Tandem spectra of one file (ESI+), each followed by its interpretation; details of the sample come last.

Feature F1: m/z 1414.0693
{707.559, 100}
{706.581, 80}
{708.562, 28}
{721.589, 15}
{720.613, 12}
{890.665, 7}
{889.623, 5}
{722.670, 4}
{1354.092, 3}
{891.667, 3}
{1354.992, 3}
No confident match or formula. Elutes at 2980 s.

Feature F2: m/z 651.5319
{95.085, 100} C7H11+
{651.534, 76} C43H71O4+ (precursor)
{131.085, 72} C10H11+
{91.054, 69} C7H7+
{109.101, 64} C8H13+
{119.085, 59} C9H11+
{105.070, 59} C8H9+
{93.070, 58} C7H9+
{117.070, 52} C9H9+
{145.101, 46} C11H13+
{133.101, 35} C10H13+
{107.085, 34} C8H11+
{97.101, 32} C7H13+
{159.117, 30} C12H15+
{123.117, 27} C9H15+
{129.070, 25} C10H9+
{143.085, 23} C11H11+
{121.101, 22} C9H13+
{341.304, 21} C21H41O3+
{157.101, 17} C12H13+
{147.117, 16} C11H15+
{111.117, 16} C8H15+
{201.163, 14} C15H21+
{173.132, 14} C13H17+
{171.116, 13} C13H15+
{161.132, 13} C12H17+
{135.116, 10} C10H15+
{137.132, 10} C10H17+
{267.268, 10} C18H35O+
{185.132, 9} C14H17+
{169.101, 9} C13H13+
{183.117, 8} C14H15+
{141.070, 8} C11H9+
{155.085, 7} C12H11+
{115.054, 6} C9H7+
{95.049, 6} C6H7O+
Ion formula C43H71O4+; adduct and structure open. Likely class: Glycerolipids. Elutes at 2912 s.

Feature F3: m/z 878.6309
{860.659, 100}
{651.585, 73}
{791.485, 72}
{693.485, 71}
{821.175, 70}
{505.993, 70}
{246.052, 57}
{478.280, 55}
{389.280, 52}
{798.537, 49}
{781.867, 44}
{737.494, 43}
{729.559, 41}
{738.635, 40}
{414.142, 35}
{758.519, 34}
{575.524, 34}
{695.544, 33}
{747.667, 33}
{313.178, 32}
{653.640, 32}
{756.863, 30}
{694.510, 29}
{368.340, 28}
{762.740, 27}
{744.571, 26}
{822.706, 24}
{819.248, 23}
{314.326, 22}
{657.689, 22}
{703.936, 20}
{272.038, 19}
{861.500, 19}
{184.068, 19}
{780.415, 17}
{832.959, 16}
No confident match or formula. Elutes at 3159 s.

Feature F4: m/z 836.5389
{651.533, 100}
{341.304, 31} C21H41O3+
{95.085, 15} C7H11+
{119.086, 12} C9H11+
{131.085, 12} C10H11+
{93.070, 11} C7H9+
{109.101, 10} C8H13+
{184.073, 9}
{91.054, 9} C7H7+
{145.101, 8} C11H13+
{133.101, 8} C10H13+
{105.070, 7} C8H9+
{117.069, 7} C9H9+
{107.085, 7} C8H11+
{398.270, 7} C25H36NO3+
{354.296, 6}
{267.268, 6} C18H35O+
{385.271, 6} C18H42O6P+
{806.542, 6}
{97.101, 5} C7H13+
{121.102, 5} C9H13+
{159.117, 5} C12H15+
{213.164, 5} C16H21+
{123.117, 4} C9H15+
{311.233, 4} C15H36O4P+
{129.070, 4}
{157.099, 4}
{155.010, 4}
{173.132, 3}
{147.117, 3}
{262.975, 3}
{807.559, 3}
{119.143, 3}
{106.858, 3}
{143.084, 3}
{462.329, 3}
[M+H]+ of PS 40:6, C46H78NO10P (rule-based lipid annotation). Only the total of carbons and double bonds is known. Elutes at 3040 s.

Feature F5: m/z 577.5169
{577.519, 100} C37H69O4+ (precursor)
{95.086, 66} C7H11+
{109.101, 44} C8H13+
{97.101, 27} C7H13+
{265.252, 22} C18H33O+
{123.117, 20} C9H15+
{121.101, 18} C9H13+
{135.117, 16} C10H15+
{239.237, 16} C16H31O+
{111.117, 10} C8H15+
{149.132, 10} C11H17+
{137.132, 9} C10H17+
{247.242, 9} C18H31+
{151.148, 6} C11H19+
{165.164, 6} C12H21+
{107.086, 6} C8H11+
{163.148, 5} C12H19+
{93.070, 5} C7H9+
{125.132, 4} C9H17+
{221.226, 3} C16H29+
{113.096, 3} C7H13O+
{177.164, 3} C13H21+
{99.080, 2}
{179.179, 2}
{111.080, 1}
Ion formula C37H69O4+; adduct and structure open. Likely class: Glycerolipids. Elutes at 2953 s.

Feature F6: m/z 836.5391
{651.533, 100}
{341.305, 27} C21H41O3+
{95.086, 19} C7H11+
{131.085, 14} C10H11+
{119.085, 11} C9H11+
{91.054, 11} C7H7+
{93.070, 11} C7H9+
{385.272, 11}
{109.101, 10} C8H13+
{117.069, 9} C9H9+
{105.070, 9} C8H9+
{133.101, 9} C10H13+
{145.100, 9} C11H13+
{159.117, 7} C12H15+
{97.101, 7} C7H13+
{201.163, 6}
{354.298, 5}
{121.101, 5} C9H13+
{157.101, 5} C12H13+
{143.085, 5} C11H11+
{155.010, 5} C3H8O5P+
{107.085, 5} C8H11+
{123.117, 4} C9H15+
{129.070, 4}
{171.117, 4}
{398.273, 4}
{147.117, 4}
{161.132, 4}
{169.099, 4}
{213.164, 3}
{215.181, 3}
{162.075, 3}
{173.132, 3}
{654.463, 2}
{269.339, 2}
{144.103, 2}
Lipid: PS 40:6 (C46H78NO10P, [M+H]+). Elutes at 2917 s.

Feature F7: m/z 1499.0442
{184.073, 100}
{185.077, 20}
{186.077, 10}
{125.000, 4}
No annotation. Elutes at 3239 s.

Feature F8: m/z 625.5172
{339.289, 100} C21H39O3+
{95.086, 48} C7H11+
{625.519, 41} C41H69O4+ (precursor)
{121.101, 34} C9H13+
{119.086, 32} C9H11+
{109.101, 28} C8H13+
{91.054, 28} C7H7+
{135.117, 27} C10H15+
{133.101, 24} C10H13+
{105.070, 23} C8H9+
{203.179, 23} C15H23+
{93.070, 23} C7H9+
{97.101, 17} C7H13+
{107.086, 17} C8H11+
{265.252, 17} C18H33O+
{131.085, 15} C10H11+
{149.132, 14} C11H17+
{117.070, 12} C9H9+
{147.117, 12} C11H15+
{123.117, 12} C9H15+
{393.299, 11} C24H41O4+
{145.101, 9} C11H13+
{111.117, 9} C8H15+
{247.242, 8} C18H31+
{171.117, 8} C13H15+
{161.132, 7} C12H17+
{157.101, 7} C12H13+
{163.148, 7} C12H19+
{97.065, 7} C6H9O+
{269.226, 7} C20H29+
{175.148, 6} C13H19+
{143.085, 5} C11H11+
{137.132, 5} C10H17+
{129.070, 5} C10H9+
{159.117, 5} C12H15+
{185.132, 5} C14H17+
Likely formula C41H70O5 ([M+H-H2O]+, ion C41H69O4+). Likely class: Glycerolipids. Elutes at 3184 s.

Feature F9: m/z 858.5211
{207.998, 100} C3H8NNaO6P+
{184.073, 64}
{120.966, 41}
{673.516, 15}
{185.077, 13}
{110.021, 10} C3H5NNaO2+
{651.534, 7}
{125.000, 5}
{186.078, 5}
{95.086, 4} C7H11+
{91.054, 4}
{131.085, 3}
{443.253, 3}
{105.070, 3}
{119.085, 3}
{109.101, 3}
{117.070, 3}
{487.221, 2}
{93.070, 2}
{145.101, 2}
Likely formula C46H78NO10P ([M+Na]+, ion C46H78NNaO10P+). Likely class: Glycerophospholipids. Elutes at 2930 s.

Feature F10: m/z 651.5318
{651.534, 100} C43H71O4+ (precursor)
{95.086, 83} C7H11+
{91.054, 66} C7H7+
{131.085, 64} C10H11+
{109.101, 54} C8H13+
{93.070, 51} C7H9+
{119.085, 49} C9H11+
{105.070, 48} C8H9+
{117.070, 45} C9H9+
{145.101, 37} C11H13+
{97.101, 30} C7H13+
{133.101, 28} C10H13+
{107.086, 25} C8H11+
{123.117, 24} C9H15+
{159.117, 23} C12H15+
{129.070, 22} C10H9+
{143.085, 21} C11H11+
{121.101, 20} C9H13+
{341.305, 16} C21H41O3+
{201.164, 15} C15H21+
{147.117, 15} C11H15+
{111.117, 14} C8H15+
{157.101, 14} C12H13+
{161.132, 13} C12H17+
{171.117, 11} C13H15+
{137.132, 11} C10H17+
{173.132, 11} C13H17+
{267.268, 10} C18H35O+
{135.117, 9} C10H15+
{169.101, 9} C13H13+
{185.132, 8} C14H17+
{155.086, 7} C12H11+
{141.070, 6} C11H9+
{183.117, 6} C14H15+
{199.148, 5} C15H19+
{197.133, 5} C15H17+
Ion formula C43H71O4+; adduct and structure open. Likely class: Glycerolipids. Elutes at 2973 s.

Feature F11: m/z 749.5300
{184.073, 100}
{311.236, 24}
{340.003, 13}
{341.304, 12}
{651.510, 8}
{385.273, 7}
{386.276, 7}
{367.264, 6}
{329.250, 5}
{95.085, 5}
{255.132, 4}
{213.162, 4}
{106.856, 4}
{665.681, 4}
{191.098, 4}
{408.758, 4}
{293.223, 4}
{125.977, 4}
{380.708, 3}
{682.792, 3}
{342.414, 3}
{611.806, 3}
Unknown. Elutes at 2949 s.

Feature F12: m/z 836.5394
{651.532, 100}
{341.304, 21} C21H41O3+
{91.054, 15} C7H7+
{119.085, 11} C9H11+
{131.085, 11} C10H11+
{95.086, 10} C7H11+
{109.101, 10} C8H13+
{97.101, 8} C7H13+
{145.101, 7} C11H13+
{123.116, 6} C9H15+
{117.069, 6} C9H9+
{93.070, 6} C7H9+
{354.298, 6}
{129.069, 6} C10H9+
{105.069, 5} C8H9+
{159.117, 5} C12H15+
{385.274, 5} C25H37O3+
{133.101, 4} C10H13+
{398.266, 4} C18H41NO6P+
{111.116, 4} C8H15+
{267.266, 4}
{121.101, 4} C9H13+
{652.516, 4}
{135.117, 4}
{501.468, 3}
{175.147, 3}
{339.931, 3}
{820.270, 3}
{562.609, 3}
{554.831, 3}
{487.782, 3}
{149.841, 3}
{571.634, 3}
[M+H]+ of PS 40:6, C46H78NO10P (rule-based lipid annotation). Elutes at 2977 s.

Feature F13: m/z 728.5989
{264.268, 100} C18H34N+
{340.292, 36}
{587.530, 28}
{338.276, 28}
{341.295, 26}
{339.287, 22} C21H39O3+
{337.272, 20} C21H37O3+
{252.268, 12} C17H34N+
{282.279, 10} C18H36NO+
{390.268, 7}
{95.085, 7} C7H11+
{135.115, 6}
{109.101, 5} C8H13+
{97.101, 5} C7H13+
{641.643, 4}
{388.249, 4} C23H34NO4+
{172.929, 4}
{99.875, 4}
{194.992, 4}
{658.016, 4}
{162.054, 4}
{145.109, 4}
{698.571, 4}
{331.284, 4}
Head-group and chain ions give hexosylceramide: HexCer 18:1;O2/18:0, C42H81NO8, [M+H]+. Elutes at 3314 s.

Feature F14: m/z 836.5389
{651.534, 100}
{341.304, 28} C21H41O3+
{184.074, 17}
{91.054, 16} C7H7+
{95.085, 16} C7H11+
{93.070, 15} C7H9+
{105.070, 13} C8H9+
{131.085, 12} C10H11+
{117.070, 12} C9H9+
{119.086, 12} C9H11+
{145.101, 11} C11H13+
{109.101, 10} C8H13+
{159.116, 9} C12H15+
{123.117, 9} C9H15+
{107.086, 8} C8H11+
{267.267, 7} C18H35O+
{133.102, 6} C10H13+
{97.102, 6} C7H13+
{354.299, 6} C21H40NO3+
{623.484, 5} C44H63O2+
{398.264, 5}
{121.102, 5} C9H13+
{249.250, 5}
{129.069, 5}
{385.275, 4} C25H37O3+
{171.116, 4} C13H15+
{624.472, 4}
{143.084, 4}
{630.609, 4}
{589.061, 4}
{135.167, 4}
{408.952, 4}
{95.882, 4}
{741.835, 3}
{228.097, 3}
{765.689, 3}
phosphatidylserine; PS 40:6; C46H78NO10P; [M+H]+. Elutes at 3103 s.

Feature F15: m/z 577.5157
{95.086, 100} C7H11+
{109.101, 63} C8H13+
{97.101, 39} C7H13+
{135.117, 32} C10H15+
{121.101, 32} C9H13+
{123.117, 26} C9H15+
{577.519, 17} C37H69O4+ (precursor)
{93.070, 16} C7H9+
{107.086, 15} C8H11+
{149.132, 15} C11H17+
{111.117, 14} C8H15+
{265.252, 10} C18H33O+
{137.132, 9} C10H17+
{247.242, 6} C18H31+
{163.148, 6} C12H19+
{151.148, 5} C11H19+
{239.237, 5} C16H31O+
{165.164, 5} C12H21+
{97.065, 3}
{111.081, 3}
{153.127, 3}
{99.080, 2}
{125.132, 2}
{113.096, 2}
Ion formula C37H69O4+; adduct and structure open. Likely class: Glycerolipids. Elutes at 3318 s.

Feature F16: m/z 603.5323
{603.534, 100} C39H71O4+ (precursor)
{95.086, 98} C7H11+
{135.117, 73} C10H15+
{121.101, 72} C9H13+
{109.101, 70} C8H13+
{265.252, 59} C18H33O+
{97.101, 52} C7H13+
{149.132, 35} C11H17+
{111.117, 32} C8H15+
{247.242, 28} C18H31+
{123.117, 27} C9H15+
{93.070, 25} C7H9+
{107.085, 24} C8H11+
{163.148, 14} C12H19+
{151.148, 11} C11H19+
{287.237, 11} C20H31O+
{165.163, 10} C12H21+
{137.132, 10} C10H17+
{153.127, 10} C10H17O+
{111.080, 7} C7H11O+
{269.226, 6} C20H29+
{155.010, 6}
{177.163, 5} C13H21+
{139.112, 5} C9H15O+
{125.132, 4} C9H17+
{97.065, 4} C6H9O+
{191.179, 4} C14H23+
{205.195, 4}
{167.143, 3}
{179.179, 3}
{125.096, 3}
{99.081, 3}
{113.096, 3}
{91.054, 3}
{127.111, 3}
{133.101, 3}
Likely formula C39H72O5 ([M+H-H2O]+, ion C39H71O4+). Likely class: Glycerolipids. Elutes at 2985 s.

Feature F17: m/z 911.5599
{367.263, 100} C25H35O2+
{341.305, 96} C21H41O3+
{311.237, 66} C22H31O+
{651.534, 54}
{293.226, 33} C22H29+
{269.226, 22} C20H29+
{385.273, 14} C25H37O3+
{669.544, 14}
{395.316, 12} C24H43O4+
{213.163, 12} C16H21+
{283.242, 11} C21H31+
{95.086, 9} C7H11+
{227.179, 8} C17H23+
{157.101, 8} C12H13+
{185.133, 7} C14H17+
{209.132, 7} C16H17+
{911.557, 7} C49H84O13P+ (precursor)
{199.147, 7} C15H19+
{211.147, 6} C16H19+
{171.117, 6} C13H15+
{225.162, 6} C10H26O3P+
{183.117, 6} C14H15+
{109.101, 6} C8H13+
{327.232, 5} C22H31O2+
{169.102, 5} C13H13+
{159.116, 5} C12H15+
{143.085, 5} C11H11+
{197.133, 5} C15H17+
{145.101, 5} C11H13+
{215.179, 4} C16H23+
{283.020, 4} C8H12O9P+
{131.085, 4} C10H11+
{267.211, 4}
{349.254, 4}
{251.181, 3}
{147.116, 3}
Likely formula C49H83O13P ([M+H]+, ion C49H84O13P+). Likely class: Glycerophospholipids. Elutes at 2913 s.

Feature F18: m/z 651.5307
{651.534, 100} C43H71O4+ (precursor)
{95.085, 21} C7H11+
{131.085, 16} C10H11+
{109.101, 15} C8H13+
{91.054, 14} C7H7+
{119.085, 14} C9H11+
{93.070, 13} C7H9+
{105.070, 12} C8H9+
{117.070, 11} C9H9+
{145.101, 10} C11H13+
{97.101, 9} C7H13+
{123.117, 9} C9H15+
{133.101, 8} C10H13+
{341.304, 8} C21H41O3+
{107.085, 8} C8H11+
{159.117, 7} C12H15+
{267.268, 6} C18H35O+
{121.101, 6} C9H13+
{143.085, 5} C11H11+
{201.164, 5} C15H21+
{111.117, 5} C8H15+
{129.070, 5} C10H9+
{161.132, 5} C12H17+
{173.132, 4} C13H17+
{157.101, 4} C12H13+
{147.117, 4} C11H15+
{171.116, 4} C13H15+
{137.132, 3} C10H17+
{135.117, 3} C10H15+
{169.101, 3} C13H13+
{185.132, 3} C14H17+
{183.117, 2} C14H15+
{155.085, 2} C12H11+
{199.147, 2} C15H19+
{249.257, 2} C18H33+
{141.070, 2} C11H9+
Likely formula C43H72O5 ([M+H-H2O]+, ion C43H71O4+). Likely class: Glycerolipids. Elutes at 3036 s.

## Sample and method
Organism: Mus musculus
Instrument: LTQ Orbitrap Velos
Treatment: mock (PBS)
Strain: C57BL/6J
Time: 4 days
Material: brain cortex
Method: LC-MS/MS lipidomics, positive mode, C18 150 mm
Extract: MPLEx chloroform/methanol, lipid phase
Project: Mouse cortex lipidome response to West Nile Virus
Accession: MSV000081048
